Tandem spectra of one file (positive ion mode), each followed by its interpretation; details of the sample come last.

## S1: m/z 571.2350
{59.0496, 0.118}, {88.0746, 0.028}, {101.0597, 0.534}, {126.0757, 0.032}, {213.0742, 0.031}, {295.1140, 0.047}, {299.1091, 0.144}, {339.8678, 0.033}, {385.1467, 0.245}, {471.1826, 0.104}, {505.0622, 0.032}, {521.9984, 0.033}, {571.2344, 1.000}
Ion C25H40NaO13+, likely [M+Na]+ of C25H40O13; structure open. Likely class: Carboxylic acids and derivatives. Eluted at 289 s.
Peak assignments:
- 571.2344 C25H40NaO13+ precursor
- 471.1826 C20H32NaO11+
- 385.1467 C16H26NaO9+
- 299.1091 C12H20NaO7+
- 295.1140 C13H20NaO6+
- 101.0597 C5H9O2+
- 59.0496 C3H7O+
Possible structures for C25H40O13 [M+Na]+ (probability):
- COC(=O)CC(C)OC(=O)CC(C)OC(=O)CC(C)OC(=O)CC(C)OC(=O)CC(C)OC(=O)CC(C)O (in silico), p=13%
- CCC(O)C(=O)OC(CC)C(=O)OC(CC)C(=O)OC(CC)C(=O)OC(CC)C(=O)OC(CC)C(=O)OC, p=7%
- something else, p=80%

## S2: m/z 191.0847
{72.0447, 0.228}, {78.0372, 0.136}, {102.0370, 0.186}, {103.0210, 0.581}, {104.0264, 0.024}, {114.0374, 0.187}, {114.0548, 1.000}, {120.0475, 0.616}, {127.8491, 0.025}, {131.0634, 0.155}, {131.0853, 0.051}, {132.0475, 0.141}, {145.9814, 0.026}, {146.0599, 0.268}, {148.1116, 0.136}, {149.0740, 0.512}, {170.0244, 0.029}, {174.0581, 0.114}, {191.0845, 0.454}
Ion C7H15N2O2S+, likely [M+H]+ of C7H14N2O2S; structure open. Likely class: Carboxylic acids and derivatives. Eluted at 148 s.
Peak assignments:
- 191.0845 C7H15N2O2S+ precursor
- 174.0581 C7H12NO2S+
- 149.0740 C5H13N2OS+
- 132.0475 C5H10NOS+
- 131.0634 C5H11N2S+
- 120.0475 C4H10NOS+
- 114.0548 C5H8NO2+
- 114.0374 C5H8NS+
- 103.0210 C4H7OS+
- 102.0370 C4H8NS+
- 78.0372 C2H8NS+
- 72.0447 C3H6NO+
Possible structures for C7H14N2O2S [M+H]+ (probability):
- S-[2-(3-aminopropanoylamino)ethyl] ethanethioate, CC(=O)SCCNC(=O)CCN, p=38%
- CC(=O)NCCC(=O)SCCN (in silico), p=4%
- something else, p=58%

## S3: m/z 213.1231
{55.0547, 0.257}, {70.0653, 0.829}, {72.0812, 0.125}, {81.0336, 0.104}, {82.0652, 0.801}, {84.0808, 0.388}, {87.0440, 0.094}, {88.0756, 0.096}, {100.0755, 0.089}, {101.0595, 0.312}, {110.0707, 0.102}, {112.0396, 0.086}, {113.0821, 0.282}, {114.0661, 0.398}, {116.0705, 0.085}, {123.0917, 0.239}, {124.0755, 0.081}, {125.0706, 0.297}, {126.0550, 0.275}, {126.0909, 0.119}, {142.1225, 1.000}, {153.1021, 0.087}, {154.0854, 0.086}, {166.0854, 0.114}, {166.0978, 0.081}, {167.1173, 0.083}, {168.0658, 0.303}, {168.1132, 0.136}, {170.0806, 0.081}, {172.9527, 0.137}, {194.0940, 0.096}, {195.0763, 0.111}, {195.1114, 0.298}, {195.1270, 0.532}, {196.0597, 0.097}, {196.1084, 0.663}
Ion formula probably C10H17N2O3+. Eluted at 24 s.
Peak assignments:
- 170.0806 C8H12NO3+
- 168.0658 C8H10NO3+
- 167.1173 C9H15N2O+
- 166.0854 C9H12NO2+
- 154.0854 C8H12NO2+
- 153.1021 C8H13N2O+
- 142.1225 C8H16NO+
- 126.0909 C7H12NO+
- 126.0550 C6H8NO2+
- 125.0706 C6H9N2O+
- 124.0755 C7H10NO+
- 123.0917 C7H11N2+
- 112.0396 C5H6NO2+
- 101.0595 C5H9O2+
- 100.0755 C5H10NO+
- 88.0756 C4H10NO+
- 87.0440 C4H7O2+
- 84.0808 C5H10N+
- 82.0652 C5H8N+
- 81.0336 C5H5O+
- 72.0812 C4H10N+
- 70.0653 C4H8N+
- 55.0547 C4H7+

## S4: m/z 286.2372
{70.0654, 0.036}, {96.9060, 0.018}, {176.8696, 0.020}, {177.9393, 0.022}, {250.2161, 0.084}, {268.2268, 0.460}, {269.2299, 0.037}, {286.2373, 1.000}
Ion C16H32NO3+, likely [M+H]+ of C16H31NO3; structure open. Eluted at 205 s.
Peak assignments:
- 286.2373 C16H32NO3+ precursor
- 268.2268 C16H30NO2+
- 250.2161 C16H28NO+
- 70.0654 C4H8N+
Possible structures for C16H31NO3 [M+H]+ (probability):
- CC1NC(CCCCCCCCCC(=O)O)CCC1O (in silico), p=14%
- something else, p=86%

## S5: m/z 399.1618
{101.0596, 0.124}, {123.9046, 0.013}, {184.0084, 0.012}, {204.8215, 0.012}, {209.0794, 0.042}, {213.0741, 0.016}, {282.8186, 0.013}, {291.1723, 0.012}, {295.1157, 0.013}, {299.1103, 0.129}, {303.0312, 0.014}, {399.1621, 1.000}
Ion C17H28NaO9+, likely [M+Na]+ of C17H28O9; structure open. Likely class: Carboxylic acids and derivatives. Eluted at 242 s.
Peak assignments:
- 399.1621 C17H28NaO9+ precursor
- 299.1103 C12H20NaO7+
- 295.1157 C13H20NaO6+
- 213.0741 C8H14NaO5+
- 101.0596 C5H9O2+
Possible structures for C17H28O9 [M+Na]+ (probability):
- COC(=O)CC(C)OC(=O)CC(C)OC(=O)CC(C)OC(=O)CC(C)O (in silico), p=13%
- CC(=O)OC(C)COC(=O)CC(C)OC(=O)CC(C)OC(=O)CC(C)O (in silico), p=3%
- something else, p=84%

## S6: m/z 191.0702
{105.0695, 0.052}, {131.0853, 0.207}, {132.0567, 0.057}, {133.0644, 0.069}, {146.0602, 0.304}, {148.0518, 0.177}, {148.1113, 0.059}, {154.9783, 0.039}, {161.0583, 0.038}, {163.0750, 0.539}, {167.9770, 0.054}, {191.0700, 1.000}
Best structure, with high confidence: 3,4-Dimethoxycinnamic acid, COc1ccc(C=CC(=O)O)cc1OC (C11H12O4, [M+H-H2O]+). Likely class: Cinnamic acids and derivatives. Eluted at 153 s.
Peak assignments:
- 191.0700 C11H11O3+ precursor
- 163.0750 C10H11O2+
- 148.0518 C9H8O2+•
- 133.0644 C9H9O+
- 132.0567 C9H8O+•
- 105.0695 C8H9+
Possible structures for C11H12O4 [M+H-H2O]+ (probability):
- 3,4-Dimethoxycinnamic acid, COc1ccc(C=CC(=O)O)cc1OC, p=91%
- something else, p=9%

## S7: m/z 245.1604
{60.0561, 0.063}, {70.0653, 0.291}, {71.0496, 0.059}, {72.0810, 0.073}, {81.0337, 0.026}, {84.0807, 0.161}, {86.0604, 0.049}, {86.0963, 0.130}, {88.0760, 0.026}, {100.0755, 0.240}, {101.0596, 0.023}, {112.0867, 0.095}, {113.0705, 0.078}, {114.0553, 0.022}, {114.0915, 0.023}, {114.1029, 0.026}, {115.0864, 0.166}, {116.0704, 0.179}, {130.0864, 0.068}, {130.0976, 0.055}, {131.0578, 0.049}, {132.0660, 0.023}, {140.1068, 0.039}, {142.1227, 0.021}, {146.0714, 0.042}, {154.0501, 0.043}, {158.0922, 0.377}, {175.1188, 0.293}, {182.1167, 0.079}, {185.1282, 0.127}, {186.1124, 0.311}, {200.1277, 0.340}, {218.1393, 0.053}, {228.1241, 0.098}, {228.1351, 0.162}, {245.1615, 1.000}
Formula C10H20N4O3, ion [M+H]+. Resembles C4:0 N-Acyl Arginine (CCCC(=O)NC(CCCN=C(N)N)C(=O)O) but not peak for peak; possibly an isomer. Eluted at 24 s.
Peak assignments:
- 245.1615 C10H21N4O3+ precursor
- 186.1124 C9H16NO3+
- 185.1282 C9H17N2O2+
- 175.1188 C6H15N4O2+
- 158.0922 C6H12N3O2+
- 142.1227 C8H16NO+
- 140.1068 C8H14NO+
- 130.0976 C5H12N3O+
- 116.0704 C5H10NO2+
- 115.0864 C5H11N2O+
- 114.1029 C5H12N3+
- 113.0705 C5H9N2O+
- 112.0867 C5H10N3+
- 100.0755 C5H10NO+
- 88.0760 C4H10NO+
- 72.0810 C4H10N+
- 71.0496 C4H7O+
- 70.0653 C4H8N+

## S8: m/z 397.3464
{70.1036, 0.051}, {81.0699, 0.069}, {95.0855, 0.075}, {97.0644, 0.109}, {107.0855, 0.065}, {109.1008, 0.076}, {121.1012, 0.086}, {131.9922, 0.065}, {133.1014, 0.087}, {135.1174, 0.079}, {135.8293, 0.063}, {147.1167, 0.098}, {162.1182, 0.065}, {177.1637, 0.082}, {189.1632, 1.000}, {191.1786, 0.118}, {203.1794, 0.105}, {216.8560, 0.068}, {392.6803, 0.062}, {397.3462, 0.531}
Composition C28H45O+; not identified further. Eluted at 451 s.
Peak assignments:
- 397.3462 C28H45O+ precursor
- 203.1794 C15H23+
- 191.1786 C14H23+
- 189.1632 C14H21+
- 177.1637 C13H21+
- 147.1167 C11H15+
- 135.1174 C10H15+
- 133.1014 C10H13+
- 121.1012 C9H13+
- 109.1008 C8H13+
- 107.0855 C8H11+
- 97.0644 C6H9O+
- 95.0855 C7H11+
- 81.0699 C6H9+

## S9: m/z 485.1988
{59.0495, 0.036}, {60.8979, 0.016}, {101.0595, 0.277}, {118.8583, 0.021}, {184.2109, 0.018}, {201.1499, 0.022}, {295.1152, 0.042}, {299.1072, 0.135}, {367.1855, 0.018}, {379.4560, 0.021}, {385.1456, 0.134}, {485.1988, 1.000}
Ion C21H34NaO11+, likely [M+Na]+ of C21H34O11; structure open. Eluted at 268 s.
Peak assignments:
- 485.1988 C21H34NaO11+ precursor
- 385.1456 C16H26NaO9+
- 295.1152 C13H20NaO6+
- 101.0595 C5H9O2+
- 59.0495 C3H7O+

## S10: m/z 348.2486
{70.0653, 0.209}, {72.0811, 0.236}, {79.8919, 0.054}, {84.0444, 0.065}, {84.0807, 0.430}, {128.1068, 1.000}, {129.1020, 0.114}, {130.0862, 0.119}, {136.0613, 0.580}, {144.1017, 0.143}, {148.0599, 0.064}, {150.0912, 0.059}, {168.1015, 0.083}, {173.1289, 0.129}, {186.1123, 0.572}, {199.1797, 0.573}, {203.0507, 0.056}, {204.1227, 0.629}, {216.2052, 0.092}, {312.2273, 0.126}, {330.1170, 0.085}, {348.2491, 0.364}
Ion C16H34N3O5+, likely [M+H]+ of C16H33N3O5; structure open. Eluted at 21 s.
Peak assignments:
- 348.2491 C16H34N3O5+ precursor
- 312.2273 C16H30N3O3+
- 204.1227 C9H18NO4+
- 199.1797 C11H23N2O+
- 186.1123 C9H16NO3+
- 173.1289 C8H17N2O2+
- 168.1015 C9H14NO2+
- 150.0912 C9H12NO+
- 148.0599 C5H10NO4+
- 144.1017 C7H14NO2+
- 130.0862 C6H12NO2+
- 129.1020 C6H13N2O+
- 128.1068 C7H14NO+
- 84.0807 C5H10N+
- 84.0444 C4H6NO+
- 72.0811 C4H10N+
- 70.0653 C4H8N+

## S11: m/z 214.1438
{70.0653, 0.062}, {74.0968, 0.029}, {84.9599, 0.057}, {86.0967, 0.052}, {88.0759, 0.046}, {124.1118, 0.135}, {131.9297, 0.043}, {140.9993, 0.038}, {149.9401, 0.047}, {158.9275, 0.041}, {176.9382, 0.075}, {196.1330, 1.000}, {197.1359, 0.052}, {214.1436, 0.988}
Composition C11H20NO3+; not identified further. Eluted at 157 s.
Peak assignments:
- 214.1436 C11H20NO3+ precursor
- 196.1330 C11H18NO2+
- 124.1118 C8H14N+
- 88.0759 C4H10NO+
- 86.0967 C5H12N+
- 70.0653 C4H8N+

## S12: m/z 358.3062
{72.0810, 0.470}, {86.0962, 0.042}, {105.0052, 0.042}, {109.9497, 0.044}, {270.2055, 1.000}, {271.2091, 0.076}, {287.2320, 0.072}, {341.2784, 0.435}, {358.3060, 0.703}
Ion C19H40N3O3+, likely [M+H]+ of C19H39N3O3; structure open. Eluted at 178 s.
Peak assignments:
- 358.3060 C19H40N3O3+ precursor
- 341.2784 C19H37N2O3+
- 287.2320 C15H31N2O3+
- 270.2055 C15H28NO3+
- 86.0962 C5H12N+
- 72.0810 C4H10N+
Possible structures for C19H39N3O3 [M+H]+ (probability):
- NCCCCNCCCNC(=O)CCCCCCCCCCC(=O)O (in silico), p=14%
- NCCCNCCCCNC(=O)CCCCCCCCCCC(=O)O (in silico), p=3%
- something else, p=83%

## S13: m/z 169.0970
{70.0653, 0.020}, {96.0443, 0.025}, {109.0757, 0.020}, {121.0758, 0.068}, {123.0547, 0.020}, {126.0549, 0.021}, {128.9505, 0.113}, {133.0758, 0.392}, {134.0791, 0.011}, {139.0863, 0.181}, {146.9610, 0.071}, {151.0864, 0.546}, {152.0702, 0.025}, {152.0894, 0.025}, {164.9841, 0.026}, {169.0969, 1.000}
Composition C8H13N2O2+; not identified further. Eluted at 29 s.
Peak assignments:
- 169.0969 C8H13N2O2+ precursor
- 152.0702 C8H10NO2+
- 151.0864 C8H11N2O+
- 139.0863 C7H11N2O+
- 133.0758 C8H9N2+
- 121.0758 C7H9N2+
- 96.0443 C5H6NO+

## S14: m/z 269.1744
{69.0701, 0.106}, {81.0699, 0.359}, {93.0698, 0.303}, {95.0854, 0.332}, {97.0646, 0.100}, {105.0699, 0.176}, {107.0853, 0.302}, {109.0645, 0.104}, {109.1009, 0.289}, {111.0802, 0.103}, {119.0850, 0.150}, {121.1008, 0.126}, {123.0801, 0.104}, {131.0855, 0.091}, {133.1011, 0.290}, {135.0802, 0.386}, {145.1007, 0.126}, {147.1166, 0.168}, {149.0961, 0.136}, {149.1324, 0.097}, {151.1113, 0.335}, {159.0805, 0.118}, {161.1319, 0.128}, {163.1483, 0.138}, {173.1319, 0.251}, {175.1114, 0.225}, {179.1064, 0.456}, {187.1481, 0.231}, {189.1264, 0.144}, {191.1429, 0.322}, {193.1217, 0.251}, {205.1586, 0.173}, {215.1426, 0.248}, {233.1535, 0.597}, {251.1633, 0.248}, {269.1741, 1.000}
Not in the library, but it fragments like Verrucarol (CC1=CC2OC3CC(O)C(C)(C2(CO)CC1)C31CO1) offset by +2.0157 = +H2. Ion C15H25O4+, neutral C15H24O4. The scaffold is a hypothesis. Eluted at 141 s.
Peak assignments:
- 269.1741 C15H25O4+ precursor
- 251.1633 C15H23O3+
- 233.1535 C15H21O2+
- 215.1426 C15H19O+
- 205.1586 C14H21O+
- 191.1429 C13H19O+
- 189.1264 C13H17O+
- 187.1481 C14H19+
- 175.1114 C12H15O+
- 173.1319 C13H17+
- 163.1483 C12H19+
- 161.1319 C12H17+
- 149.1324 C11H17+
- 149.0961 C10H13O+
- 147.1166 C11H15+
- 145.1007 C11H13+
- 135.0802 C9H11O+
- 133.1011 C10H13+
- 131.0855 C10H11+
- 123.0801 C8H11O+
- 121.1008 C9H13+
- 119.0850 C9H11+
- 111.0802 C7H11O+
- 109.1009 C8H13+
- 109.0645 C7H9O+
- 107.0853 C8H11+
- 105.0699 C8H9+
- 97.0646 C6H9O+
- 95.0854 C7H11+
- 93.0698 C7H9+
- 81.0699 C6H9+
- 69.0701 C5H9+

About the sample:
Organism: Rattus
Mass spectrometer: Q Exactive
Preparation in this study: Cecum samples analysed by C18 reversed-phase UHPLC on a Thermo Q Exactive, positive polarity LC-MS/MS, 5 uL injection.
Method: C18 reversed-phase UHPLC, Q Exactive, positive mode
Material: cecum
Data set: SEED - Rat Cecum
Accession: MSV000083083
